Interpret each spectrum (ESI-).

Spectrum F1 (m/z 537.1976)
- mz:59.014 ab:24 C2H3O2-
- mz:61.988 ab:30
- mz:71.014 ab:15 C3H3O2-
- mz:89.024 ab:19 C3H5O3-
- mz:101.024 ab:8 C4H5O3-
- mz:109.030 ab:26 C6H5O2-
- mz:113.025 ab:6 C5H5O3-
- mz:119.035 ab:8 C4H7O4-
- mz:121.030 ab:5 C7H5O2-
- mz:136.017 ab:20 C7H4O3-•
- mz:151.040 ab:23 C8H7O3-
- mz:167.035 ab:11 C8H7O4-
- mz:175.040 ab:7 C10H7O3-
- mz:176.048 ab:5
- mz:189.056 ab:6 C11H9O3-
- mz:190.063 ab:6
- mz:191.071 ab:8 C11H11O3-
- mz:251.070 ab:4
- mz:267.066 ab:45 C16H11O4-
- mz:279.066 ab:13
- mz:282.090 ab:38 C17H14O4-•
- mz:294.089 ab:8
- mz:297.113 ab:100 C18H17O4-
- mz:298.116 ab:6
- mz:312.100 ab:14 C18H16O5-•
- mz:324.100 ab:6
- mz:327.124 ab:79 C19H19O5-
- mz:328.124 ab:5
- mz:339.123 ab:38 C20H19O5-
- mz:345.134 ab:50
- mz:357.134 ab:16
- mz:375.145 ab:80 C20H23O7-
- mz:376.149 ab:4
- mz:475.144 ab:5
- mz:537.198 ab:16 C26H33O12- (precursor)
Result: Composition C26H33O12-; not identified further. Estimated probability 1.00. CE 27.5.

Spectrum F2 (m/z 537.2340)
- mz:59.014 ab:25 C2H3O2-
- mz:71.014 ab:5 C3H3O2-
- mz:73.029 ab:6 C3H5O2-
- mz:101.024 ab:5 C4H5O3-
- mz:106.042 ab:4
- mz:119.050 ab:8 C8H7O-
- mz:137.061 ab:100 C8H9O2-
Result: Tentative composition C27H37O11-. Estimated probability 0.83. CE 27.5.

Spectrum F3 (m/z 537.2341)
- mz:57.034 ab:10 C3H5O-
- mz:59.014 ab:100 C2H3O2-
- mz:61.988 ab:19
- mz:71.014 ab:31 C3H3O2-
- mz:73.029 ab:18 C3H5O2-
- mz:83.014 ab:8 C4H3O2-
- mz:85.029 ab:55 C4H5O2-
- mz:87.009 ab:7 C3H3O3-
- mz:88.988 ab:8 C2HO4-
- mz:89.024 ab:20 C3H5O3-
- mz:93.035 ab:6 C6H5O-
- mz:101.024 ab:18 C4H5O3-
- mz:111.009 ab:10 C5H3O3-
- mz:113.024 ab:15 C5H5O3-
- mz:121.029 ab:11 C7H5O2-
- mz:123.045 ab:9 C7H7O2-
- mz:125.024 ab:20 C6H5O3-
- mz:129.020 ab:20 C5H5O4-
- mz:135.046 ab:7 C8H7O2-
- mz:151.040 ab:11 C8H7O3-
- mz:167.035 ab:10 C8H7O4-
- mz:176.011 ab:7
- mz:191.056 ab:10 C7H11O6-
- mz:193.051 ab:9 C10H9O4-
- mz:197.045 ab:11 C9H9O5-
- mz:271.171 ab:12 C18H23O2-
- mz:289.180 ab:9
- mz:315.124 ab:7 C18H19O5-
- mz:315.159 ab:6
- mz:433.224 ab:42 C24H33O7-
- mz:451.234 ab:61 C24H35O8-
- mz:475.234 ab:7 C26H35O8-
- mz:477.190 ab:8
- mz:489.190 ab:14
- mz:493.245 ab:71 C26H37O9-
- mz:537.228 ab:20
Result: Composition C27H37O11-; not identified further. Estimated probability 0.90. CE 27.5.

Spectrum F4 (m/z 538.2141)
- mz:59.014 ab:18 C2H3O2-
- mz:61.988 ab:100
- mz:431.228 ab:5 C21H35O9-
Result: Precursor ion composition C22H36NO14-; no structure assigned. CE 27.5.

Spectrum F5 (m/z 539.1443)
- mz:59.014 ab:9 C2H3O2-
- mz:79.957 ab:9
- mz:80.965 ab:6 HO3S-
- mz:96.960 ab:100 HO4S-
- mz:103.004 ab:8 C3H3O4-
- mz:164.986 ab:16 C4H5O5S-
- mz:453.144 ab:26 C18H29O11S-
- mz:495.154 ab:58 C20H31O12S-
- mz:539.144 ab:30 C21H31O14S- (precursor)
Result: Ion C21H31O14S-, likely [M-H]- of C21H32O14S; structure open. Estimated probability 0.99. CE 27.5.

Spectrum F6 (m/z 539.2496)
- mz:59.014 ab:100 C2H3O2-
- mz:61.988 ab:4
- mz:71.014 ab:18 C3H3O2-
- mz:73.029 ab:10 C3H5O2-
- mz:83.014 ab:4 C4H3O2-
- mz:85.029 ab:5 C4H5O2-
- mz:88.988 ab:24 C2HO4-
- mz:89.024 ab:8 C3H5O3-
- mz:101.024 ab:14 C4H5O3-
- mz:113.024 ab:7 C5H5O3-
- mz:123.045 ab:17
- mz:341.103 ab:15
- mz:435.238 ab:10
- mz:453.249 ab:15 C24H37O8-
- mz:495.260 ab:9
- mz:503.153 ab:4
Result: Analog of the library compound (C=C1C(OC2OC(CO)C(O)C(O)C2O)CC2C(C)(C)C(O)CCC2(C)C1CCC(C)=CCOC(=O)CC(=O)O); mass difference -30.0470, -C2H6. (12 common, 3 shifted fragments) Likely C27H40O11, observed as [M-H]-. The formula is firmer than the structure. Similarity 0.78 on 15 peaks. CE 27.5.

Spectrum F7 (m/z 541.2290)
- mz:57.035 ab:12 C3H5O-
- mz:59.014 ab:12 C2H3O2-
- mz:61.988 ab:14
- mz:71.014 ab:5 C3H3O2-
- mz:83.014 ab:6 C4H3O2-
- mz:85.030 ab:100 C4H5O2-
- mz:111.009 ab:10 C5H3O3-
- mz:129.020 ab:22 C5H5O4-
- mz:173.009 ab:11 C6H5O6-
- mz:183.103 ab:15 C10H15O3-
- mz:251.129 ab:7 C14H19O4-
- mz:313.129 ab:9 C15H21O7-
- mz:357.119 ab:14 C16H21O9-
Result: Composition C26H37O12-; not identified further. Estimated probability 0.99. CE 27.5.

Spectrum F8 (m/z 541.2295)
- mz:57.035 ab:12 C3H5O-
- mz:59.014 ab:11 C2H3O2-
- mz:61.988 ab:18
- mz:71.014 ab:4 C3H3O2-
- mz:83.014 ab:5 C4H3O2-
- mz:85.030 ab:100 C4H5O2-
- mz:111.009 ab:10 C5H3O3-
- mz:129.019 ab:26 C5H5O4-
- mz:147.030 ab:5 C5H7O5-
- mz:173.009 ab:10 C6H5O6-
- mz:183.103 ab:14 C10H15O3-
- mz:251.129 ab:9 C14H19O4-
- mz:313.129 ab:9 C15H21O7-
- mz:357.119 ab:11 C16H21O9-
Result: Composition C26H37O12-; not identified further. Estimated probability 0.99. CE 27.5.

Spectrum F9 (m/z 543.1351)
- mz:59.014 ab:4 C2H3O2-
- mz:71.014 ab:4 C3H3O2-
- mz:83.014 ab:6 C4H3O2-
- mz:85.030 ab:16 C4H5O2-
- mz:87.009 ab:4 C3H3O3-
- mz:93.035 ab:16 C6H5O-
- mz:113.024 ab:5 C5H5O3-
- mz:113.996 ab:8
- mz:115.004 ab:4 C4H3O4-
- mz:121.030 ab:12 C7H5O2-
- mz:129.020 ab:4 C5H5O4-
- mz:147.045 ab:8 C9H7O2-
- mz:149.024 ab:86 C8H5O3-
- mz:164.048 ab:65 C9H8O3-•
- mz:173.045 ab:20 C7H9O5-
- mz:174.017 ab:4
- mz:179.071 ab:5 C10H11O3-
- mz:223.061 ab:65 C11H11O5-
- mz:277.057 ab:12 C10H13O9-
- mz:337.077 ab:100 C12H17O11-
- mz:338.081 ab:5
- mz:369.098 ab:8
- mz:543.135 ab:58 C23H27O15- (precursor)
Result: Ion C23H27O15-, likely [M-H]- of C23H28O15; structure open. Estimated probability 0.98. CE 27.5.

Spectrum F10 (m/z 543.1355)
- mz:59.014 ab:5 C2H3O2-
- mz:71.014 ab:4 C3H3O2-
- mz:83.014 ab:7 C4H3O2-
- mz:85.030 ab:15 C4H5O2-
- mz:93.035 ab:21 C6H5O-
- mz:99.009 ab:5 C4H3O3-
- mz:113.025 ab:6 C5H5O3-
- mz:113.996 ab:9
- mz:115.004 ab:4 C4H3O4-
- mz:121.030 ab:12 C7H5O2-
- mz:129.019 ab:5 C5H5O4-
- mz:135.045 ab:4 C8H7O2-
- mz:147.045 ab:7 C9H7O2-
- mz:149.024 ab:88 C8H5O3-
- mz:157.014 ab:4
- mz:164.048 ab:72 C9H8O3-•
- mz:173.045 ab:18 C7H9O5-
- mz:174.017 ab:5
- mz:179.071 ab:5 C10H11O3-
- mz:223.061 ab:67 C11H11O5-
- mz:277.057 ab:14 C10H13O9-
- mz:337.078 ab:100 C12H17O11-
- mz:338.081 ab:4
- mz:369.098 ab:5 C20H17O7-
- mz:543.135 ab:58 C23H27O15- (precursor)
Result: Ion C23H27O15-, likely [M-H]- of C23H28O15; structure open. Estimated probability 0.98. CE 27.5.

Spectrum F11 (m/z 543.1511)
- mz:59.014 ab:9 C2H3O2-
- mz:60.993 ab:4 CHO3-
- mz:61.988 ab:5
- mz:67.019 ab:12 C4H3O-
- mz:71.014 ab:9 C3H3O2-
- mz:85.030 ab:14 C4H5O2-
- mz:87.009 ab:11 C3H3O3-
- mz:93.035 ab:76 C6H5O-
- mz:101.025 ab:4 C4H5O3-
- mz:111.045 ab:11 C6H7O2-
- mz:132.022 ab:6
- mz:133.030 ab:9 C8H5O2-
- mz:134.038 ab:5
- mz:135.045 ab:9 C8H7O2-
- mz:137.024 ab:6 C7H5O3-
- mz:155.035 ab:5 C7H7O4-
- mz:160.017 ab:14
- mz:161.024 ab:5 C9H5O3-
- mz:173.046 ab:100 C7H9O5-
- mz:177.056 ab:4 C10H9O3-
- mz:178.027 ab:6
- mz:179.035 ab:8 C9H7O4-
- mz:191.056 ab:46 C7H11O6-
- mz:205.123 ab:6 C13H17O2-
- mz:351.087 ab:8 C20H15O6-
- mz:367.104 ab:17 C17H19O9-
- mz:367.173 ab:5
- mz:369.097 ab:8
- mz:411.167 ab:12
- mz:543.145 ab:25
Result: Ion C27H27O12-, likely [M-H]- of C27H28O12; structure open. Estimated probability 0.99. CE 27.5.
Structure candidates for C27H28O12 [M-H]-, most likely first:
4,5-Diferuloylquinic acid, COc1cc(C=CC(=O)OC2CC(O)(C(=O)O)CC(O)C2OC(=O)C=Cc2ccc(O)c(OC)c2)ccc1O 0.06
COc1ccc(C=CC(=O)OC2CC(O)(C(=O)O)CC(O)C2OC(=O)C=Cc2ccc(O)c(OC)c2)cc1O 0.05
not listed 0.89

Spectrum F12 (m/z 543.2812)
- mz:59.014 ab:13 C2H3O2-
- mz:61.988 ab:5
- mz:71.014 ab:7 C3H3O2-
- mz:71.050 ab:4 C4H7O-
- mz:87.009 ab:3 C3H3O3-
- mz:93.035 ab:14 C6H5O-
- mz:97.029 ab:6 C5H5O2-
- mz:97.066 ab:3 C6H9O-
- mz:99.009 ab:29 C4H3O3-
- mz:111.045 ab:3 C6H7O2-
- mz:125.097 ab:10 C8H13O-
- mz:142.027 ab:3
- mz:163.113 ab:13 C11H15O-
- mz:173.045 ab:17 C7H9O5-
- mz:181.123 ab:22 C11H17O2-
- mz:191.056 ab:9 C7H11O6-
- mz:197.118 ab:6 C11H17O3-
- mz:199.134 ab:12 C11H19O3-
- mz:207.103 ab:44 C12H15O3-
- mz:214.027 ab:3
- mz:225.113 ab:65 C12H17O4-
- mz:226.116 ab:3
- mz:227.071 ab:3 C14H11O3-
- mz:241.014 ab:4
- mz:242.022 ab:6
- mz:243.124 ab:52 C12H19O5-
- mz:270.017 ab:8
- mz:298.012 ab:4
- mz:317.160 ab:26 C15H25O7-
- mz:369.136 ab:4
- mz:396.085 ab:5
- mz:525.271 ab:7 C27H41O10-
- mz:543.280 ab:100 C27H43O11- (precursor)
Result: Composition C27H43O11-; not identified further. Estimated probability 0.99. CE 27.5.

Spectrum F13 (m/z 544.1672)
- mz:61.988 ab:100
- mz:87.009 ab:7 C3H3O3-
- mz:93.035 ab:33 C6H5O-
- mz:111.045 ab:4 C6H7O2-
- mz:134.037 ab:6
- mz:173.045 ab:26 C7H9O5-
- mz:191.056 ab:7 C7H11O6-
- mz:481.171 ab:28
Result: Formula only (level 4): ion C23H30NO14-; adduct uncertain. CE 27.5.

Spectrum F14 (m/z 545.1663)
- mz:59.014 ab:5 C2H3O2-
- mz:61.988 ab:4
- mz:67.019 ab:8 C4H3O-
- mz:85.030 ab:10 C4H5O2-
- mz:87.009 ab:7 C3H3O3-
- mz:93.035 ab:44 C6H5O-
- mz:111.045 ab:6 C6H7O2-
- mz:133.030 ab:12 C8H5O2-
- mz:135.045 ab:7 C8H7O2-
- mz:137.025 ab:5 C7H5O3-
- mz:161.024 ab:6 C9H5O3-
- mz:173.045 ab:49 C7H9O5-
- mz:177.019 ab:5 C9H5O4-
- mz:191.056 ab:100 C7H11O6-
- mz:351.072 ab:5 C16H15O9-
- mz:353.103 ab:7
- mz:545.167 ab:9 C27H29O12- (precursor)
Result: Ion C27H29O12-, likely [M-H]- of C27H30O12; structure open. Estimated probability 1.00. CE 27.5.
Structure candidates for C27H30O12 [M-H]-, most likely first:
COc1cc(C2Oc3c(OC)cc(C=CC(=O)OC4CC(O)(C(=O)O)CC(O)C4O)cc3C2CO)ccc1O 0.24
not listed 0.76

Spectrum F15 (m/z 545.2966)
- mz:59.014 ab:28 C2H3O2-
- mz:61.988 ab:32
- mz:67.019 ab:6 C4H3O-
- mz:71.014 ab:15 C3H3O2-
- mz:85.030 ab:15 C4H5O2-
- mz:87.009 ab:12 C3H3O3-
- mz:89.024 ab:11 C3H5O3-
- mz:93.035 ab:37 C6H5O-
- mz:101.024 ab:13 C4H5O3-
- mz:111.045 ab:7 C6H7O2-
- mz:111.082 ab:17 C7H11O-
- mz:113.025 ab:6 C5H5O3-
- mz:137.025 ab:4 C7H5O3-
- mz:161.046 ab:6 C6H9O5-
- mz:169.123 ab:6 C10H17O2-
- mz:173.046 ab:49 C7H9O5-
- mz:186.068 ab:8
- mz:187.076 ab:8 C12H11O2-
- mz:191.056 ab:94 C7H11O6-
- mz:197.118 ab:86 C11H17O3-
- mz:199.134 ab:6 C11H19O3-
- mz:201.056 ab:6 C12H9O3-
- mz:201.091 ab:4
- mz:211.134 ab:8 C12H19O3-
- mz:214.063 ab:7
- mz:215.071 ab:22 C13H11O3-
- mz:229.087 ab:11
- mz:230.094 ab:6
- mz:233.066 ab:4
- mz:253.093 ab:48 C9H17O8-
- mz:256.074 ab:13 C15H12O4-•
- mz:274.085 ab:5
- mz:291.196 ab:28 C18H27O3-
- mz:309.207 ab:100 C18H29O4-
- mz:310.210 ab:6
- mz:371.150 ab:5
Result: Composition C27H45O11-; not identified further. Estimated probability 0.99. CE 27.5.

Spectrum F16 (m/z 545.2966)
- mz:59.014 ab:28 C2H3O2-
- mz:61.988 ab:32
- mz:67.019 ab:6 C4H3O-
- mz:71.014 ab:15 C3H3O2-
- mz:85.030 ab:15 C4H5O2-
- mz:87.009 ab:12 C3H3O3-
- mz:89.024 ab:11 C3H5O3-
- mz:93.035 ab:37 C6H5O-
- mz:101.024 ab:13 C4H5O3-
- mz:111.045 ab:7 C6H7O2-
- mz:111.082 ab:17 C7H11O-
- mz:113.025 ab:6 C5H5O3-
- mz:137.025 ab:4 C7H5O3-
- mz:161.046 ab:6 C6H9O5-
- mz:169.123 ab:6 C10H17O2-
- mz:173.046 ab:49 C7H9O5-
- mz:186.068 ab:8
- mz:187.076 ab:8 C12H11O2-
- mz:191.056 ab:94 C7H11O6-
- mz:197.118 ab:86 C11H17O3-
- mz:199.134 ab:6 C11H19O3-
- mz:201.056 ab:6 C12H9O3-
- mz:201.091 ab:4
- mz:211.134 ab:8 C12H19O3-
- mz:214.063 ab:7
- mz:215.071 ab:22 C13H11O3-
- mz:229.087 ab:11
- mz:230.094 ab:6
- mz:233.066 ab:4
- mz:253.093 ab:48 C9H17O8-
- mz:256.074 ab:13 C15H12O4-•
- mz:274.085 ab:5
- mz:291.196 ab:28 C18H27O3-
- mz:309.207 ab:100 C18H29O4-
- mz:310.210 ab:6
- mz:371.150 ab:5
Result: Composition C27H45O11-; not identified further. Estimated probability 0.99. CE 27.5.

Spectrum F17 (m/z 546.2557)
- mz:57.034 ab:5 C3H5O-
- mz:59.014 ab:81 C2H3O2-
- mz:61.988 ab:5
- mz:71.014 ab:47 C3H3O2-
- mz:73.029 ab:17 C3H5O2-
- mz:83.014 ab:8 C4H3O2-
- mz:85.030 ab:27 C4H5O2-
- mz:87.009 ab:4 C3H3O3-
- mz:87.045 ab:4 C4H7O2-
- mz:89.024 ab:22 C3H5O3-
- mz:95.014 ab:9 C5H3O2-
- mz:96.960 ab:15
- mz:99.009 ab:6 C4H3O3-
- mz:101.024 ab:21 C4H5O3-
- mz:113.024 ab:44 C5H5O3-
- mz:114.056 ab:6 C5H8NO2-
- mz:125.024 ab:4 C6H5O3-
- mz:161.046 ab:7 C6H9O5-
- mz:191.056 ab:6 C7H11O6-
- mz:211.043 ab:5
- mz:224.166 ab:14 C13H22NO2-
- mz:298.203 ab:8 C16H28NO4-
- mz:371.170 ab:6
- mz:442.244 ab:100 C22H36NO8-
- mz:443.250 ab:7
- mz:460.255 ab:33 C22H38NO9-
Result: Tentative composition C25H40NO12-. Estimated probability 0.81. CE 27.5.

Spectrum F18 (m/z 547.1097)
- mz:57.035 ab:13 C3H5O-
- mz:59.014 ab:7 C2H3O2-
- mz:85.030 ab:100 C4H5O2-
- mz:111.009 ab:5 C5H3O3-
- mz:129.020 ab:12 C5H5O4-
- mz:134.037 ab:6
- mz:135.045 ab:5 C8H7O2-
- mz:147.030 ab:14 C5H7O5-
- mz:191.020 ab:63 C6H7O7-
- mz:193.050 ab:4 C10H9O4-
- mz:209.030 ab:12 C6H9O8-
- mz:385.078 ab:27 C16H17O11-
Result: Ion C25H23O14-, likely [M-H]- of C25H24O14; structure open. Class: Organooxygen compounds. Estimated probability 1.00. CE 27.5.

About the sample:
Study organism: Zanthoxylum armatum
Acquired on: Q Exactive
Project: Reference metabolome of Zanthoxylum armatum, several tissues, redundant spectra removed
